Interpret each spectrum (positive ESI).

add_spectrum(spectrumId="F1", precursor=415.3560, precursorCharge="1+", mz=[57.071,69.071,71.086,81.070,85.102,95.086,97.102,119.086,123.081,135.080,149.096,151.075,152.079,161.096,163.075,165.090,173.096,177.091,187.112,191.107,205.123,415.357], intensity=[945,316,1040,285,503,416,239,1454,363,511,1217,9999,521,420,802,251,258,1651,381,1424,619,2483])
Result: The ion is C28H47O2+. Estimated probability 0.99. Retention time: 377 s.
Peak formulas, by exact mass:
- m/z 415.357 precursor
- m/z 205.123 C13H17O2+
- m/z 191.107 C12H15O2+
- m/z 177.091 C11H13O2+
- m/z 163.075 C10H11O2+
- m/z 161.096 C11H13O+
- m/z 151.075 C9H11O2+
- m/z 149.096 C10H13O+
- m/z 135.080 C9H11O+
- m/z 119.086 C9H11+
- m/z 95.086 C7H11+
- m/z 85.102 C6H13+
- m/z 71.086 C5H11+
- m/z 57.071 C4H9+

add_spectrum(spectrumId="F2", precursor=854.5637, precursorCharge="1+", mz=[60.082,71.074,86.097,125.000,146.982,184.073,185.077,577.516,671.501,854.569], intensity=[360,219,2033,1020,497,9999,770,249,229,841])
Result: The ion is C48H82NNaO8P+. Likely class: Glycerophospholipids. Another ion of the same compound would help confirm this. Estimated probability 0.92. Retention time: 418 s.
Peak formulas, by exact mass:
- m/z 854.569 precursor
- m/z 146.982 C2H5NaO4P+
- m/z 86.097 C5H12N+

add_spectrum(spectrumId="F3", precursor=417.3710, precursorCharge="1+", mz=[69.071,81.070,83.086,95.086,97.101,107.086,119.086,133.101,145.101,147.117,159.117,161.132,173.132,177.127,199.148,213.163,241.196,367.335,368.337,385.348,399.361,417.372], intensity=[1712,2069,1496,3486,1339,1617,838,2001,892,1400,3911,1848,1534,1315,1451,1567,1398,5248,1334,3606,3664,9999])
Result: Best ion formula, uncertain: C28H49O2+. Estimated probability 0.54. Retention time: 419 s.
Peak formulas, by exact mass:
- m/z 417.372 precursor
- m/z 399.361 C28H47O+
- m/z 385.348 C27H45O+
- m/z 367.335 C27H43+
- m/z 213.163 C16H21+
- m/z 199.148 C15H19+
- m/z 177.127 C12H17O+
- m/z 173.132 C13H17+
- m/z 161.132 C12H17+
- m/z 159.117 C12H15+
- m/z 147.117 C11H15+
- m/z 145.101 C11H13+
- m/z 133.101 C10H13+
- m/z 119.086 C9H11+
- m/z 107.086 C8H11+
- m/z 97.101 C7H13+
- m/z 95.086 C7H11+
- m/z 83.086 C6H11+
- m/z 81.070 C6H9+
- m/z 69.071 C5H9+
Possible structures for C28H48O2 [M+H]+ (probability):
- COC1CCC2(C)C3CCC4(C)C(C(C)CCCC(C)C)CCC4C3CC3OC32C1, p=10%
- COC1CCC2(C)C(=CCC3C2CCC2(C)C(C(C)CCCC(C)C)CCC32)C1O, p=4%
- COCC12CCC(O)CC1=CCC1C2CCC2(C)C(C(C)CCCC(C)C)CCC12, p=3%
- not listed, p=83%

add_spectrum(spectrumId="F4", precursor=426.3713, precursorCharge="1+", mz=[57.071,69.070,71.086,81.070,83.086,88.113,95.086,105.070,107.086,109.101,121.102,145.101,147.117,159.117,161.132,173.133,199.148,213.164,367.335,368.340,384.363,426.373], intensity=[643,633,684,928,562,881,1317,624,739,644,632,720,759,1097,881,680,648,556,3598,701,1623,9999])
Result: Best ion formula, uncertain: C29H48NO+. Likely class: Steroids and steroid derivatives. Estimated probability 0.76. Retention time: 422 s.
Peak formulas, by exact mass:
- m/z 426.373 precursor
- m/z 384.363 C27H46N+
- m/z 367.335 C27H43+
- m/z 213.164 C16H21+
- m/z 173.133 C13H17+
- m/z 161.132 C12H17+
- m/z 159.117 C12H15+
- m/z 147.117 C11H15+
- m/z 145.101 C11H13+
- m/z 121.102 C9H13+
- m/z 109.101 C8H13+
- m/z 107.086 C8H11+
- m/z 105.070 C8H9+
- m/z 95.086 C7H11+
- m/z 88.113 C5H14N+
- m/z 83.086 C6H11+
- m/z 81.070 C6H9+
- m/z 71.086 C5H11+
- m/z 69.070 C5H9+
- m/z 57.071 C4H9+
Possible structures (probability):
- CC(=O)NC1CCC2(C)C(=CC=C3C2CCC2(C)C3CCC2C(C)CCCC(C)C)C1 as [M+H]+, p=7%
- CC(=O)NC1CC2C3CCC(C(C)CCCC(C)C)C3(C)CCC2C2(C)CCC(O)CC12O as [M+H-2H2O]+, p=4%
- not listed, p=89%

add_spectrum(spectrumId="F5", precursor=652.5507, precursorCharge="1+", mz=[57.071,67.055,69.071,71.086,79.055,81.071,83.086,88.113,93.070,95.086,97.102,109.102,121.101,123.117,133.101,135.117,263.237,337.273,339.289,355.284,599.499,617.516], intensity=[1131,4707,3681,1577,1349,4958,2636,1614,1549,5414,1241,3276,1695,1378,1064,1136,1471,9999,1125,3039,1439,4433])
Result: The ion is C39H74NO6+. Likely class: Glycerolipids. Estimated probability 0.96. Retention time: 426 s.
Peak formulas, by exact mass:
- m/z 617.516 C39H69O5+
- m/z 355.284 C21H39O4+
- m/z 339.289 C21H39O3+
- m/z 337.273 C21H37O3+
- m/z 263.237 C18H31O+
- m/z 135.117 C10H15+
- m/z 133.101 C10H13+
- m/z 123.117 C9H15+
- m/z 121.101 C9H13+
- m/z 109.102 C8H13+
- m/z 97.102 C7H13+
- m/z 95.086 C7H11+
- m/z 93.070 C7H9+
- m/z 83.086 C6H11+
- m/z 81.071 C6H9+
- m/z 79.055 C6H7+
- m/z 71.086 C5H11+
- m/z 69.071 C5H9+
- m/z 67.055 C5H7+
- m/z 57.071 C4H9+

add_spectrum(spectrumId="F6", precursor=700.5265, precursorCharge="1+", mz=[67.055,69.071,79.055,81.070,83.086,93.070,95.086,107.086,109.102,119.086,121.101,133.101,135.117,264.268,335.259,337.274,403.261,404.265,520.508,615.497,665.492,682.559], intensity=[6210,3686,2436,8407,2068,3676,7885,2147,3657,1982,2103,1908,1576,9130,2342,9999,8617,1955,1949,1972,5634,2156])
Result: The ion is C39H75NO7P+. Likely class: Glycerophospholipids. Estimated probability 0.92. Retention time: 455 s.
Peak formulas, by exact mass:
- m/z 665.492 C39H70O6P+
- m/z 520.508 C34H66NO2+
- m/z 403.261 C21H40O5P+
- m/z 337.274 C21H37O3+
- m/z 335.259 C21H35O3+
- m/z 264.268 C18H34N+
- m/z 135.117 C10H15+
- m/z 133.101 C10H13+
- m/z 121.101 C9H13+
- m/z 119.086 C9H11+
- m/z 109.102 C8H13+
- m/z 107.086 C8H11+
- m/z 95.086 C7H11+
- m/z 93.070 C7H9+
- m/z 83.086 C6H11+
- m/z 81.070 C6H9+
- m/z 79.055 C6H7+
- m/z 69.071 C5H9+
- m/z 67.055 C5H7+

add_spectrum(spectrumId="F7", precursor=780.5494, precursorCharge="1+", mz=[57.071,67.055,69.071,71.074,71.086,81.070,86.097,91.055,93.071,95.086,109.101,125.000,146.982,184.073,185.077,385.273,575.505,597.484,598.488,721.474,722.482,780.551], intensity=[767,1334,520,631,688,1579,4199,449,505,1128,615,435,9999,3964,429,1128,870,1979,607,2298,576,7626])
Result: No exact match. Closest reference: PC 34:1 ([M+Na]+ 782.5670), shifted by -2.0157 (-H2). 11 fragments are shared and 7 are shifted. Ion C42H80NNaO8P+, neutral C42H80NO8P. Treat the relationship as a lead only. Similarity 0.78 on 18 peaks. Retention time: 464 s.
Peak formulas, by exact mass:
- m/z 780.551 precursor
- m/z 146.982 C2H5NaO4P+
- m/z 109.101 C8H13+
- m/z 95.086 C7H11+
- m/z 93.071 C7H9+
- m/z 86.097 C5H12N+
- m/z 81.070 C6H9+
- m/z 71.086 C5H11+
- m/z 69.071 C5H9+

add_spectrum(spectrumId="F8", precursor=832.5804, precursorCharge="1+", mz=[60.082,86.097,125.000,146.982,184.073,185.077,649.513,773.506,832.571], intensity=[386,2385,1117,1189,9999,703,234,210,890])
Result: The ion is C46H84NNaO8P+. Likely class: Glycerophospholipids. Another ion of the same compound would help confirm this. Estimated probability 0.96. Retention time: 485 s.
Peak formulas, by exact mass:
- m/z 146.982 C2H5NaO4P+
- m/z 86.097 C5H12N+

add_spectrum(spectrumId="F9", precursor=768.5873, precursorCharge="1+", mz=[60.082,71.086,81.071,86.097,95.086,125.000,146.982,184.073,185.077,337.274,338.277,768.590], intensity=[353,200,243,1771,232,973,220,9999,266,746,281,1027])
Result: The ion is C44H83NO7P+. Likely class: Glycerophospholipids. Estimated probability 0.96. Retention time: 503 s.
Peak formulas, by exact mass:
- m/z 768.590 precursor
- m/z 337.274 C21H37O3+
- m/z 184.073 C5H15NO4P+
- m/z 125.000 C2H6O4P+
- m/z 86.097 C5H12N+

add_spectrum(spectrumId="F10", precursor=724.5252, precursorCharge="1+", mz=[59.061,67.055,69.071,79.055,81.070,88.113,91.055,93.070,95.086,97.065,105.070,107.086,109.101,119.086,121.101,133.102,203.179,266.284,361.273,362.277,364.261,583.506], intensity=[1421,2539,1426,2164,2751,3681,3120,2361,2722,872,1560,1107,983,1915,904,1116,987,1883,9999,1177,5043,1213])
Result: The ion is C41H75NO7P+. Likely class: Glycerophospholipids. Estimated probability 1.00. Retention time: 505 s.
Peak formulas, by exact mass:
- m/z 364.261 C18H39NO4P+
- m/z 361.273 C23H37O3+
- m/z 266.284 C18H36N+
- m/z 203.179 C15H23+
- m/z 133.102 C10H13+
- m/z 121.101 C9H13+
- m/z 119.086 C9H11+
- m/z 109.101 C8H13+
- m/z 107.086 C8H11+
- m/z 105.070 C8H9+
- m/z 97.065 C6H9O+
- m/z 95.086 C7H11+
- m/z 93.070 C7H9+
- m/z 91.055 C7H7+
- m/z 88.113 C5H14N+
- m/z 81.070 C6H9+
- m/z 79.055 C6H7+
- m/z 69.071 C5H9+
- m/z 67.055 C5H7+

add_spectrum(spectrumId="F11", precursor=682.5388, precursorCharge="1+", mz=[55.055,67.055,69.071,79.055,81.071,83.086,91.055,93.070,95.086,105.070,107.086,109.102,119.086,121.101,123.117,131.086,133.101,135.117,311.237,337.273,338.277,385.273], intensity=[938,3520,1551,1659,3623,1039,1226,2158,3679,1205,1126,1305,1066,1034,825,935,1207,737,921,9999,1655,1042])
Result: Lipid: DG 18:2_22:6 (C43H68O5, [M+NH4]+). Retention time: 510 s.
Peak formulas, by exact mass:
- m/z 385.273 C25H37O3+
- m/z 337.273 C21H37O3+
- m/z 311.237 C22H31O+
- m/z 135.117 C10H15+
- m/z 133.101 C10H13+
- m/z 131.086 C10H11+
- m/z 123.117 C9H15+
- m/z 121.101 C9H13+
- m/z 119.086 C9H11+
- m/z 109.102 C8H13+
- m/z 107.086 C8H11+
- m/z 105.070 C8H9+
- m/z 95.086 C7H11+
- m/z 93.070 C7H9+
- m/z 91.055 C7H7+
- m/z 83.086 C6H11+
- m/z 81.071 C6H9+
- m/z 79.055 C6H7+
- m/z 69.071 C5H9+
- m/z 67.055 C5H7+
- m/z 55.055 C4H7+

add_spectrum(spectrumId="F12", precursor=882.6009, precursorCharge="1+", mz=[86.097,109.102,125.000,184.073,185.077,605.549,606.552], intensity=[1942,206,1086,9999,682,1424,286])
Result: phosphatidylcholine; PC 44:10; C52H84NO8P; [M+H]+. Only the total of carbons and double bonds is known. Retention time: 517 s.
Peak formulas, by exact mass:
- m/z 605.549 C39H73O4+
- m/z 184.073 C5H15NO4P+
- m/z 125.000 C2H6O4P+
- m/z 86.097 C5H12N+

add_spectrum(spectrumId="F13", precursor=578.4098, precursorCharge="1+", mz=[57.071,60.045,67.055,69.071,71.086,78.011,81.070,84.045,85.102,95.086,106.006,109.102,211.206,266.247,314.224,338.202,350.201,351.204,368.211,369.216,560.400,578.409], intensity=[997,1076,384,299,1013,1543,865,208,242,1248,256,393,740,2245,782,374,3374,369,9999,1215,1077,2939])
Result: Formula only (level 4): C30H61NO5P2, [M+H]+. Retention time: 538 s.
Peak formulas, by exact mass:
- m/z 578.409 precursor
- m/z 560.400 C30H60NO4P2+
- m/z 368.211 C16H36NO4P2+
- m/z 350.201 C16H34NO3P2+
- m/z 266.247 C17H32NO+
- m/z 211.206 C14H27O+
- m/z 95.086 C7H11+
- m/z 81.070 C6H9+
- m/z 71.086 C5H11+
- m/z 60.045 C2H6NO+
- m/z 57.071 C4H9+

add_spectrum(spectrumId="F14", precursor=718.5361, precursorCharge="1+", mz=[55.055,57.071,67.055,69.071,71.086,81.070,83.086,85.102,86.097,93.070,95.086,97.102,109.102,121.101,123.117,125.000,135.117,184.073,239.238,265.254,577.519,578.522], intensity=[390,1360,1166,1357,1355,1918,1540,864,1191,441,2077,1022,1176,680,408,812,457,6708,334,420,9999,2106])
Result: The ion is C39H77NO8P+. Likely class: Glycerophospholipids. Estimated probability 0.98. Retention time: 555 s.
Peak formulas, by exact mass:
- m/z 577.519 C37H69O4+
- m/z 265.254 C18H33O+
- m/z 184.073 C5H15NO4P+
- m/z 135.117 C10H15+
- m/z 125.000 C2H6O4P+
- m/z 123.117 C9H15+
- m/z 121.101 C9H13+
- m/z 109.102 C8H13+
- m/z 97.102 C7H13+
- m/z 95.086 C7H11+
- m/z 93.070 C7H9+
- m/z 86.097 C5H12N+
- m/z 85.102 C6H13+
- m/z 83.086 C6H11+
- m/z 81.070 C6H9+
- m/z 71.086 C5H11+
- m/z 69.071 C5H9+
- m/z 67.055 C5H7+
- m/z 57.071 C4H9+

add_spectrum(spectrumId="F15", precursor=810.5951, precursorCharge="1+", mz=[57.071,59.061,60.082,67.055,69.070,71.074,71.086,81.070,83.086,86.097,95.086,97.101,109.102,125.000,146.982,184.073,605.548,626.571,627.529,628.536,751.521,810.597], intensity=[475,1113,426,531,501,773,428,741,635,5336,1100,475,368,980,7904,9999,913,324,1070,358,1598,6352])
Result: Formula only (level 4): ion C44H86NNaO8P+; adduct uncertain. Retention time: 616 s.
Peak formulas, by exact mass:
- m/z 810.597 precursor
- m/z 605.548 C37H74NaO4+
- m/z 146.982 C2H5NaO4P+
- m/z 97.101 C7H13+
- m/z 95.086 C7H11+
- m/z 86.097 C5H12N+
- m/z 83.086 C6H11+
- m/z 81.070 C6H9+
- m/z 71.086 C5H11+
- m/z 69.070 C5H9+
- m/z 67.055 C5H7+
- m/z 60.082 C3H10N+
- m/z 57.071 C4H9+

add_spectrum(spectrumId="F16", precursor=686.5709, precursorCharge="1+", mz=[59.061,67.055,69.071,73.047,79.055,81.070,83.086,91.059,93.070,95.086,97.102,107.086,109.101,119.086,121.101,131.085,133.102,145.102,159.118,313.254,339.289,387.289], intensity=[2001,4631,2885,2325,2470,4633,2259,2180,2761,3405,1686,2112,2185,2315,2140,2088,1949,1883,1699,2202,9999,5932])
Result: Level 3: DG 18:1_22:5 | C43H72O5 | [M+NH4]+. Retention time: 627 s.
Peak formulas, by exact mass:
- m/z 387.289 C25H39O3+
- m/z 339.289 C21H39O3+
- m/z 313.254 C22H33O+
- m/z 159.118 C12H15+
- m/z 145.102 C11H13+
- m/z 133.102 C10H13+
- m/z 131.085 C10H11+
- m/z 121.101 C9H13+
- m/z 119.086 C9H11+
- m/z 109.101 C8H13+
- m/z 107.086 C8H11+
- m/z 97.102 C7H13+
- m/z 95.086 C7H11+
- m/z 93.070 C7H9+
- m/z 83.086 C6H11+
- m/z 81.070 C6H9+
- m/z 79.055 C6H7+
- m/z 69.071 C5H9+
- m/z 67.055 C5H7+

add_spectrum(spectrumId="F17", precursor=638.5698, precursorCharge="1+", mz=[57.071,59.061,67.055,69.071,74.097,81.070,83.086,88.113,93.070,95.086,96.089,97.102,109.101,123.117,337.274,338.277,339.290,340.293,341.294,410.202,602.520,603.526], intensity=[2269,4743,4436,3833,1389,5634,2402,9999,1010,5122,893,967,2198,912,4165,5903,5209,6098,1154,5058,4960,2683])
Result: The ion is C39H76NO5+. Likely class: Glycerolipids. Estimated probability 0.99. Retention time: 630 s.
Peak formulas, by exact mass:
- m/z 339.290 C21H39O3+
- m/z 337.274 C21H37O3+
- m/z 123.117 C9H15+
- m/z 109.101 C8H13+
- m/z 97.102 C7H13+
- m/z 95.086 C7H11+
- m/z 93.070 C7H9+
- m/z 83.086 C6H11+
- m/z 81.070 C6H9+
- m/z 69.071 C5H9+
- m/z 67.055 C5H7+
- m/z 57.071 C4H9+

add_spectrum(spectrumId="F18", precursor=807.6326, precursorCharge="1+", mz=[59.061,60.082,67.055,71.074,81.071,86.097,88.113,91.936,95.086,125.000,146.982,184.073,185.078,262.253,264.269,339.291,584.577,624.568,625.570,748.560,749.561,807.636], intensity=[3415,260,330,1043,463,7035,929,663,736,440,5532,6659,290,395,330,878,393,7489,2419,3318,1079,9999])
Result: The ion is C45H89N2NaO6P+. Likely class: Sphingolipids. Estimated probability 0.99. Retention time: 631 s.
Peak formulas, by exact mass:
- m/z 807.636 precursor
- m/z 749.561 C41H79N2NaO6P+
- m/z 748.560 C42H80NNaO6P+
- m/z 264.269 C18H34N+
- m/z 262.253 C18H32N+
- m/z 146.982 C2H5NaO4P+
- m/z 95.086 C7H11+
- m/z 88.113 C5H14N+
- m/z 86.097 C5H12N+
- m/z 81.071 C6H9+
- m/z 67.055 C5H7+
- m/z 59.061 C2H7N2+

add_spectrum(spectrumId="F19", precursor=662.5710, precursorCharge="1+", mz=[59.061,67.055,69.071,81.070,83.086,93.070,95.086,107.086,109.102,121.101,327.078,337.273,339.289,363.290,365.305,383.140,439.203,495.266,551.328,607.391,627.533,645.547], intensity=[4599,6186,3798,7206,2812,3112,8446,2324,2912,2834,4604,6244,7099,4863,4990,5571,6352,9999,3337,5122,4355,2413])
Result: DG 38:4, C41H72O5, [M+NH4]+; diacylglycerol by its class-specific fragments. Retention time: 640 s.
Peak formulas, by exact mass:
- m/z 645.547 C41H73O5+
- m/z 365.305 C23H41O3+
- m/z 363.290 C23H39O3+
- m/z 339.289 C21H39O3+
- m/z 337.273 C21H37O3+
- m/z 121.101 C9H13+
- m/z 109.102 C8H13+
- m/z 107.086 C8H11+
- m/z 95.086 C7H11+
- m/z 93.070 C7H9+
- m/z 83.086 C6H11+
- m/z 81.070 C6H9+
- m/z 69.071 C5H9+
- m/z 67.055 C5H7+

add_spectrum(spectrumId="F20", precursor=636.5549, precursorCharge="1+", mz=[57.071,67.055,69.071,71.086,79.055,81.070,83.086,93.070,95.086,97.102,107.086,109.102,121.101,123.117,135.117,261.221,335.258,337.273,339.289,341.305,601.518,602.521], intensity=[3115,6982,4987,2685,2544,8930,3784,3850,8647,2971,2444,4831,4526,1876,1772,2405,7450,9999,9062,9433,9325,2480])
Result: diacylglycerol; DG 36:3; C39H70O5; [M+NH4]+. Retention time: 642 s.
Peak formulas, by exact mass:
- m/z 601.518 C39H69O4+
- m/z 341.305 C21H41O3+
- m/z 339.289 C21H39O3+
- m/z 337.273 C21H37O3+
- m/z 335.258 C21H35O3+
- m/z 261.221 C18H29O+
- m/z 135.117 C10H15+
- m/z 123.117 C9H15+
- m/z 121.101 C9H13+
- m/z 109.102 C8H13+
- m/z 107.086 C8H11+
- m/z 97.102 C7H13+
- m/z 95.086 C7H11+
- m/z 93.070 C7H9+
- m/z 83.086 C6H11+
- m/z 81.070 C6H9+
- m/z 79.055 C6H7+
- m/z 71.086 C5H11+
- m/z 69.071 C5H9+
- m/z 67.055 C5H7+
- m/z 57.071 C4H9+

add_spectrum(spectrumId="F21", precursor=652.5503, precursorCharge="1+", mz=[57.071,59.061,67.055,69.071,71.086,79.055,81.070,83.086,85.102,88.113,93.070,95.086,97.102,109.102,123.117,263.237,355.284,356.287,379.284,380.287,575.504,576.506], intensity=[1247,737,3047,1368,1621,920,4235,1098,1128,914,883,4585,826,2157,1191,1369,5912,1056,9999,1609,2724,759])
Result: C39H74NO6+; most likely C39H70O6 as [M+NH4]+. No structure assigned. Estimated probability 0.97. Retention time: 651 s.
Peak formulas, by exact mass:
- m/z 575.504 C37H67O4+
- m/z 379.284 C23H39O4+
- m/z 355.284 C21H39O4+
- m/z 263.237 C18H31O+
- m/z 123.117 C9H15+
- m/z 109.102 C8H13+
- m/z 97.102 C7H13+
- m/z 95.086 C7H11+
- m/z 93.070 C7H9+
- m/z 85.102 C6H13+
- m/z 83.086 C6H11+
- m/z 81.070 C6H9+
- m/z 79.055 C6H7+
- m/z 71.086 C5H11+
- m/z 69.071 C5H9+
- m/z 67.055 C5H7+
- m/z 57.071 C4H9+

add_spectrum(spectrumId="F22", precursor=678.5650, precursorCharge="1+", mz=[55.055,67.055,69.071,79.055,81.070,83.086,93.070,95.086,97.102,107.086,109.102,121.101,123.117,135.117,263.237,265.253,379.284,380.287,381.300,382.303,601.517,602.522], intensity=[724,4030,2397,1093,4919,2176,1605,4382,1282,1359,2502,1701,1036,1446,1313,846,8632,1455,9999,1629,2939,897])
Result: Best ion formula, uncertain: C41H76NO6+. Retention time: 653 s.
Peak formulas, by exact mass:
- m/z 381.300 C23H41O4+
- m/z 379.284 C23H39O4+
- m/z 265.253 C18H33O+
- m/z 263.237 C18H31O+
- m/z 135.117 C10H15+
- m/z 123.117 C9H15+
- m/z 121.101 C9H13+
- m/z 109.102 C8H13+
- m/z 107.086 C8H11+
- m/z 97.102 C7H13+
- m/z 95.086 C7H11+
- m/z 93.070 C7H9+
- m/z 83.086 C6H11+
- m/z 81.070 C6H9+
- m/z 79.055 C6H7+
- m/z 69.071 C5H9+
- m/z 67.055 C5H7+
- m/z 55.055 C4H7+

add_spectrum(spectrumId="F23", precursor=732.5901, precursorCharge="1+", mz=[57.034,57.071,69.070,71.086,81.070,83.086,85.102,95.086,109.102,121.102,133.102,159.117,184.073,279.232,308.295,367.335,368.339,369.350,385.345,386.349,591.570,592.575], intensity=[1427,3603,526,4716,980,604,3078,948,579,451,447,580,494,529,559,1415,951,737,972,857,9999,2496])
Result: The ion is C41H83NO7P+. Likely class: Glycerophospholipids. Estimated probability 0.97. Retention time: 656 s.
Peak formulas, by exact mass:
- m/z 591.570 C39H75O3+
- m/z 367.335 C27H43+
- m/z 308.295 C20H38NO+
- m/z 279.232 C18H31O2+
- m/z 184.073 C5H15NO4P+
- m/z 159.117 C12H15+
- m/z 133.102 C10H13+
- m/z 121.102 C9H13+
- m/z 109.102 C8H13+
- m/z 95.086 C7H11+
- m/z 85.102 C6H13+
- m/z 83.086 C6H11+
- m/z 81.070 C6H9+
- m/z 71.086 C5H11+
- m/z 69.070 C5H9+
- m/z 57.071 C4H9+
- m/z 57.034 C3H5O+

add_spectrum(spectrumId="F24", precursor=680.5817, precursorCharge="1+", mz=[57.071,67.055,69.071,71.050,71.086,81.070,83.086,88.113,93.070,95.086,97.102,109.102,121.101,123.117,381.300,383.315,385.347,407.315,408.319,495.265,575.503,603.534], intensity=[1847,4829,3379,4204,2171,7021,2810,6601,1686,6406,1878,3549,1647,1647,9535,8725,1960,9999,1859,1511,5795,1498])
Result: The ion is C41H78NO6+. Likely class: Glycerolipids. Estimated probability 1.00. Retention time: 673 s.
Peak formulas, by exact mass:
- m/z 603.534 C39H71O4+
- m/z 575.503 C37H67O4+
- m/z 407.315 C25H43O4+
- m/z 383.315 C23H43O4+
- m/z 381.300 C23H41O4+
- m/z 123.117 C9H15+
- m/z 121.101 C9H13+
- m/z 109.102 C8H13+
- m/z 97.102 C7H13+
- m/z 95.086 C7H11+
- m/z 93.070 C7H9+
- m/z 83.086 C6H11+
- m/z 81.070 C6H9+
- m/z 71.086 C5H11+
- m/z 71.050 C4H7O+
- m/z 69.071 C5H9+
- m/z 67.055 C5H7+
- m/z 57.071 C4H9+

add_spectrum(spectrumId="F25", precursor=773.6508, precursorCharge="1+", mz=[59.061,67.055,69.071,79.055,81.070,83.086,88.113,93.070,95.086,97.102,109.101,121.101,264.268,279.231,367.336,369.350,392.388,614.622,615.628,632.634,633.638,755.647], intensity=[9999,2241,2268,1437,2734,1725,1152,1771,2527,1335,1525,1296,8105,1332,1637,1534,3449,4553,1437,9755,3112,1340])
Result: The ion is C44H90N2O6P+. Likely class: Organic phosphoric acids and derivatives. Estimated probability 0.99. Retention time: 684 s.
Peak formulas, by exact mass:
- m/z 755.647 C44H88N2O5P+
- m/z 632.634 C42H82NO2+
- m/z 614.622 C42H80NO+
- m/z 392.388 C26H50NO+
- m/z 369.350 C22H45N2O2+
- m/z 367.336 C27H43+
- m/z 279.231 C18H31O2+
- m/z 264.268 C18H34N+
- m/z 121.101 C9H13+
- m/z 109.101 C8H13+
- m/z 97.102 C7H13+
- m/z 95.086 C7H11+
- m/z 93.070 C7H9+
- m/z 88.113 C5H14N+
- m/z 83.086 C6H11+
- m/z 81.070 C6H9+
- m/z 79.055 C6H7+
- m/z 69.071 C5H9+
- m/z 67.055 C5H7+
- m/z 59.061 C2H7N2+

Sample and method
Species: Homo sapiens
Study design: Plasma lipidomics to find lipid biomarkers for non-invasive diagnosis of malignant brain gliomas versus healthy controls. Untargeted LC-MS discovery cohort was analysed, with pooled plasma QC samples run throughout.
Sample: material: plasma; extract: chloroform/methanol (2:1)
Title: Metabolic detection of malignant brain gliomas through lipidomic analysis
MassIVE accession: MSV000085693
